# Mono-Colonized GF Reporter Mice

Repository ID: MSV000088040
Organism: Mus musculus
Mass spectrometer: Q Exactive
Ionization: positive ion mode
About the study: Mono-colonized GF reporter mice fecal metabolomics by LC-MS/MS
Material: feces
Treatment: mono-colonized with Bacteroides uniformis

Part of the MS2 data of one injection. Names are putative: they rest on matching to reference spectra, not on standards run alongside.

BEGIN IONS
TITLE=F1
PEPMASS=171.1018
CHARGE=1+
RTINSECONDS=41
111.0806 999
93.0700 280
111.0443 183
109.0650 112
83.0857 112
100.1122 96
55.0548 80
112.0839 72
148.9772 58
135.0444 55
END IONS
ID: Ion formula C9H15O3+; adduct and structure open. Confidence 0.99.
Peaks:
- 55.0548 C4H7+
- 83.0857 C6H11+ loss of C3H4O3
- 93.0700 C7H9+ loss of C2H6O3
- 109.0650 C7H9O+ loss of C2H6O2
- 111.0443 C6H7O2+ loss of C3H8O
- 111.0806 C7H11O+ loss of C2H4O2

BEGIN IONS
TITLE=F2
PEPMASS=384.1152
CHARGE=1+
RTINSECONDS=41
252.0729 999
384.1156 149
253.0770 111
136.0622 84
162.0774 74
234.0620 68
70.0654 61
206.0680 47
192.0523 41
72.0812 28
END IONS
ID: S-N6-succinyladenosine, C14H17N5O8, [M+H]+, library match (level 2). SMILES C(C(=O)O)C(Nc1ncnc2c1ncn2C1OC(CO)C(O)C1O)C(=O)O. Belongs to Nucleosides, nucleotides, and analogues / Purine nucleosides.
Peaks:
- 136.0622 C5H6N5+ protonated adenine
- 162.0774 C7H8N5+
- 192.0523 C7H6N5O2+
- 206.0680 C8H8N5O2+
- 252.0729 C9H10N5O4+ from *n1cnc2c(NC(CC(=O)O)C(=O)O)ncnc21
- 384.1156 precursor

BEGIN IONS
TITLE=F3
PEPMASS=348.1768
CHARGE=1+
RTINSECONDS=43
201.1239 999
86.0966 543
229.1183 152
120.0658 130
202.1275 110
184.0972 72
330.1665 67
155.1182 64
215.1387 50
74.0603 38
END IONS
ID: Likely formula C14H25N3O7 ([M+H]+, ion C14H26N3O7+). Confidence 1.00.
Possible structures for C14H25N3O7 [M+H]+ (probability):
- Asp-Leu-Thr, CC(C)CC(NC(=O)C(N)CC(=O)O)C(=O)NC(C(=O)O)C(C)O: 0.20
- Asp-Ile-Thr, CCC(C)C(NC(=O)C(N)CC(=O)O)C(=O)NC(C(=O)O)C(C)O: 0.13
- something else: 0.67
Peaks:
- 86.0966 C5H12N+
- 120.0658 C4H10NO3+
- 155.1182 C8H15N2O+
- 184.0972 C9H14NO3+
- 201.1239 C9H17N2O3+
- 215.1387 C10H19N2O3+
- 229.1183 C10H17N2O4+
- 330.1665 C14H24N3O6+ loss of H2O

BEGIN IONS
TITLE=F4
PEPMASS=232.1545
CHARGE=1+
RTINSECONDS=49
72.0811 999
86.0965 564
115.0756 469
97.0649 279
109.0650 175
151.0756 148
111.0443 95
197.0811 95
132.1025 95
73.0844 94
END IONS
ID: Ion formula C11H22NO4+; adduct and structure open. Likely class: Carboxylic acids and derivatives. Confidence 1.00.
Peaks:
- 72.0811 C4H10N+
- 86.0965 C5H12N+
- 97.0649 C6H9O+
- 109.0650 C7H9O+
- 111.0443 C6H7O2+
- 115.0756 C6H11O2+
- 132.1025 C6H14NO2+
- 151.0756 C9H11O2+ loss of C2H11NO2

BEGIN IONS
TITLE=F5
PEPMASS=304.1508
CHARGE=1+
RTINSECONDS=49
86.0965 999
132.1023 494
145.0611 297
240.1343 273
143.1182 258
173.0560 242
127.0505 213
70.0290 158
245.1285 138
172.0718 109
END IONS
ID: Likely formula C12H21N3O6 ([M+H]+, ion C12H22N3O6+). Likely class: Polypeptides. Confidence 0.98.
Possible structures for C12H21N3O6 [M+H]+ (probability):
- Asp-Gly-Leu, CC(C)CC(NC(=O)CNC(=O)C(N)CC(=O)O)C(=O)O: 0.16
- Asp-Gly-Ile, CCC(C)C(NC(=O)CNC(=O)C(N)CC(=O)O)C(=O)O: 0.09
- something else: 0.75
Peaks:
- 70.0290 C3H4NO+
- 86.0965 C5H12N+
- 127.0505 C5H7N2O2+
- 132.1023 C6H14NO2+
- 143.1182 C7H15N2O+
- 145.0611 C5H9N2O3+
- 172.0718 C6H10N3O3+
- 173.0560 C6H9N2O4+
- 240.1343 C11H18N3O3+ loss of CH2O2 + H2O

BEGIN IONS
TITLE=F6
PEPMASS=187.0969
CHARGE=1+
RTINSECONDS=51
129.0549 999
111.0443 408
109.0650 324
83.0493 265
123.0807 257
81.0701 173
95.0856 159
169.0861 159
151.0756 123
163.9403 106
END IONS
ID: Ion formula C9H15O4+; adduct and structure open. Confidence 0.99.
Peaks:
- 81.0701 C6H9+
- 83.0493 C5H7O+
- 95.0856 C7H11+ loss of C2H4O4
- 109.0650 C7H9O+ loss of C2H6O3
- 111.0443 C6H7O2+ loss of C3H8O2
- 129.0549 C6H9O3+ loss of C3H6O
- 151.0756 C9H11O2+ loss of 2 H2O
- 169.0861 C9H13O3+ loss of H2O

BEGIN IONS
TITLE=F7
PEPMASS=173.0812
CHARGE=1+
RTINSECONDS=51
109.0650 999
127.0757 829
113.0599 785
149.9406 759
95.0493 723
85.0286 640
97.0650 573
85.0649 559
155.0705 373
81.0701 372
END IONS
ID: Ion formula C8H13O4+; adduct and structure open. Confidence 1.00.
Peaks:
- 81.0701 C6H9+ loss of C2H4O4
- 85.0286 C4H5O2+ loss of C4H8O2
- 85.0649 C5H9O+ loss of C3H4O3
- 95.0493 C6H7O+ loss of C2H6O3
- 97.0650 C6H9O+ loss of C2H4O3
- 109.0650 C7H9O+ loss of CH2O2 + H2O
- 113.0599 C6H9O2+ loss of C2H4O2
- 127.0757 C7H11O2+ loss of CH2O2
- 155.0705 C8H11O3+ loss of H2O

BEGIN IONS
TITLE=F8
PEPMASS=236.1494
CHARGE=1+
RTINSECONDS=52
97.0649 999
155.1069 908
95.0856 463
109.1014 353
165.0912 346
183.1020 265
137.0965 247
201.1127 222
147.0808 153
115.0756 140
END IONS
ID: Likely formula C10H18O5 ([M+NH4]+, ion C10H22NO5+). Confidence 0.99.
Peaks:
- 95.0856 C7H11+
- 97.0649 C6H9O+
- 109.1014 C8H13+
- 115.0756 C6H11O2+
- 147.0808 C10H11O+ loss of H11NO4
- 155.1069 C9H15O2+ loss of CH7NO3
- 165.0912 C10H13O2+ loss of H9NO3
- 183.1020 C10H15O3+ loss of 2 H2O + NH3
- 201.1127 C10H17O4+ loss of H2O + NH3
